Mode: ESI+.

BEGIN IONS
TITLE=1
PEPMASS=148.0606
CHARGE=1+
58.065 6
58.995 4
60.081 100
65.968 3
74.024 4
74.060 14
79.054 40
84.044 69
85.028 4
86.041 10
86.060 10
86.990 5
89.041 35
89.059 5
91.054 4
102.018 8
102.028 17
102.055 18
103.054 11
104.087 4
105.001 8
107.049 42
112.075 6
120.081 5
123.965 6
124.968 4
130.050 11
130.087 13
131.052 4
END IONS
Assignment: Likely formula C5H9NO4 ([M+H]+, ion C5H10NO4+). RT = 6.4 min.
Peak formulas, by exact mass: 130.050 C5H8NO3+ loss of H2O; 102.055 C4H8NO2+ loss of CH2O2; 89.059 C4H9O2+ loss of CHNO2; 86.060 C4H8NO+ loss of CH2O3; 84.044 C4H6NO+ loss of CH2O2 + H2O; 74.060 C3H8NO+ loss of C2H2O3; 60.081 C3H10N+ loss of C2O4; 58.065 C3H8N+ loss of C2H2O4
Possible structures for C5H9NO4 [M+H]+ (probability): 34% glutamic acid, NC(CCC(=O)O)C(=O)O; 66% none of these

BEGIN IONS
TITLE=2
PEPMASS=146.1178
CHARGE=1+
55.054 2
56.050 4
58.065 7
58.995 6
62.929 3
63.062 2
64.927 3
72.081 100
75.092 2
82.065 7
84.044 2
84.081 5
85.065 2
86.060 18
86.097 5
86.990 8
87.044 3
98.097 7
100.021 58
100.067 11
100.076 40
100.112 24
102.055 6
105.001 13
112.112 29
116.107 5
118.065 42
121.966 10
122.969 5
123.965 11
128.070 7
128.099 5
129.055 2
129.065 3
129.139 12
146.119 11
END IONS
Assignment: The ion is C7H16NO2+. RT = 6.4 min.
Peak formulas, by exact mass: 146.119 precursor; 116.107 C6H14NO+ loss of CH2O; 102.055 C4H8NO2+ loss of C3H8; 100.112 C6H14N+ loss of CH2O2; 100.076 C5H10NO+ loss of C2H6O; 98.097 C6H12N+ loss of CH4O2; 86.097 C5H12N+ loss of C2H4O2; 86.060 C4H8NO+ loss of C3H8O; 84.081 C5H10N+ loss of C2H6O2; 82.065 C5H8N+ loss of C2H8O2; 72.081 C4H10N+ loss of C3H6O2; 58.065 C3H8N+ loss of C4H8O2

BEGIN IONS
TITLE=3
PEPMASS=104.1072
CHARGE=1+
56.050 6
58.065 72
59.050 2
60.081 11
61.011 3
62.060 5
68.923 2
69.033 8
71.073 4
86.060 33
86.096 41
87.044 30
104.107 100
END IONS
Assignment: The ion is C5H14NO+. Class: Organonitrogen compounds. RT = 6.3 min.
Peak formulas, by exact mass: 104.107 precursor; 86.096 C5H12N+ loss of H2O; 62.060 C2H8NO+ loss of C3H6; 60.081 C3H10N+ loss of C2H4O; 58.065 C3H8N+ loss of C2H6O; 56.050 C3H6N+ loss of C2H8O

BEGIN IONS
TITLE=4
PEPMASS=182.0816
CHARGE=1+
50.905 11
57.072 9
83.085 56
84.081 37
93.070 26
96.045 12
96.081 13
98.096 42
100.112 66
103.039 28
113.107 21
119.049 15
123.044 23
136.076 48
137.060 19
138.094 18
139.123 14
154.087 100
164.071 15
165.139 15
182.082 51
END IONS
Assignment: The ion is C9H12NO3+. RT = 6.4 min.
Peak formulas, by exact mass: 182.082 precursor; 164.071 C9H10NO2+ loss of H2O; 154.087 C8H12NO2+ loss of CO; 137.060 C8H9O2+ loss of CH3NO; 136.076 C8H10NO+ loss of CH2O2; 123.044 C7H7O2+ loss of C2H5NO; 119.049 C8H7O+ loss of CH5NO2; 103.039 C4H7O3+ loss of C5H5N; 98.096 C6H12N+ loss of C3O3; 96.081 C6H10N+ loss of C3H2O3; 96.045 C5H6NO+ loss of C4H6O2; 93.070 C7H9+ loss of C2H3NO3; 84.081 C5H10N+ loss of C4H2O3; 83.085 C6H11+ loss of C3HNO3
Possible structures for C9H11NO3 [M+H]+ (probability): 12% Tyrosine, NC(Cc1ccc(O)cc1)C(=O)O; 5% CC12C(=O)N=C(O)C1C1CCC2O1; 83% none of these

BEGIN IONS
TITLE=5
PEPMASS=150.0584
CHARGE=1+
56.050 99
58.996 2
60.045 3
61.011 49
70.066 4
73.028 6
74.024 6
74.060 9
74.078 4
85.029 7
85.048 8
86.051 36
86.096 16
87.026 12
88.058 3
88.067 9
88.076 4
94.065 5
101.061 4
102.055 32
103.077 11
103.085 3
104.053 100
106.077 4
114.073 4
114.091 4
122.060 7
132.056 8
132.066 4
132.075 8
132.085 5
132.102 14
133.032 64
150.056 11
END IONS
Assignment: [M+H]+ of C5H11NO2S. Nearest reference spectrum Methionine, CSCCC(N)C(=O)O; the fit is partial, so an isomer is as likely. Class: Organic acids and derivatives > Carboxylic acids and derivatives. RT = 6.6 min.
Peak formulas, by exact mass: 133.032 C5H9O2S+ loss of NH3; 104.053 C4H10NS+ loss of CH2O2; 102.055 C4H8NO2+ loss of CH4S; 87.026 C4H7S+ loss of CH5NO2; 85.029 C4H5O2+ loss of CH7NS; 74.060 C3H8NO+ loss of C2H4OS; 74.024 C2H4NO2+ loss of C3H8S; 61.011 C2H5S+ loss of C3H7NO2; 56.050 C3H6N+ loss of C2H6O2S

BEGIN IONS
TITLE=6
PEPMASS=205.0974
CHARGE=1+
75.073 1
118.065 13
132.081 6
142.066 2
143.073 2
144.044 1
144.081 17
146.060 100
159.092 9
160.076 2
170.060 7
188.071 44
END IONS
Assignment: Neutral formula C11H12N2O2 ([M+H]+); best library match Tryptophan, SMILES NC(Cc1c[nH]c2ccccc12)C(=O)O. Belongs to Organoheterocyclic compounds > Indoles and derivatives. RT = 6.5 min.
Peak formulas, by exact mass: 188.071 C11H10NO2+ loss of NH3; 170.060 C11H8NO+ loss of H2O + NH3; 160.076 C10H10NO+ loss of CH3NO; 159.092 C10H11N2+ tryptophan immonium; 146.060 C9H8NO+ loss of C2H5NO; 144.081 C10H10N+ loss of CH3NO2; 144.044 C9H6NO+ loss of C2H7NO; 142.066 C10H8N+ loss of CH5NO2; 132.081 C9H10N+ (*Cc1c[nH]c2ccccc12); 118.065 C8H8N+ (*c1c[nH]c2ccccc12)

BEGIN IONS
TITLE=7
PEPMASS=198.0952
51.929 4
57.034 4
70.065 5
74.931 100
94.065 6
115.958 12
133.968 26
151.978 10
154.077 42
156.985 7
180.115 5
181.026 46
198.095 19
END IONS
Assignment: Unassigned. RT = 6.2 min

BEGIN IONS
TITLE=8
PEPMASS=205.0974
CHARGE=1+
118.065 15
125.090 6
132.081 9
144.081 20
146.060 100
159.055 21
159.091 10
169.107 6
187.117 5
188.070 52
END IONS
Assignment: Neutral formula C11H12N2O2 ([M+H]+); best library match Tryptophan, SMILES NC(Cc1c[nH]c2ccccc12)C(=O)O. Ambiguous: O=C(O)CNCc1c[nH]c2ccccc12 fits too. (Indoles and derivatives). RT = 6.2 min.
Peak formulas, by exact mass: 188.070 C11H10NO2+ loss of NH3; 159.091 C10H11N2+ loss of CH2O2; 146.060 C9H8NO+ loss of C2H5NO; 144.081 C10H10N+ loss of CH3NO2; 132.081 C9H10N+ loss of C2H3NO2; 118.065 C8H8N+ loss of C3H5NO2

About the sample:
Organism: Mus musculus
Acquired on: Q Exactive
Run details: method: Q Exactive; 13C6-glucose labelling; material: bone marrow-derived macrophages
Study: Hexokinase BMDM Metabolomics fully labeled carbon glucose
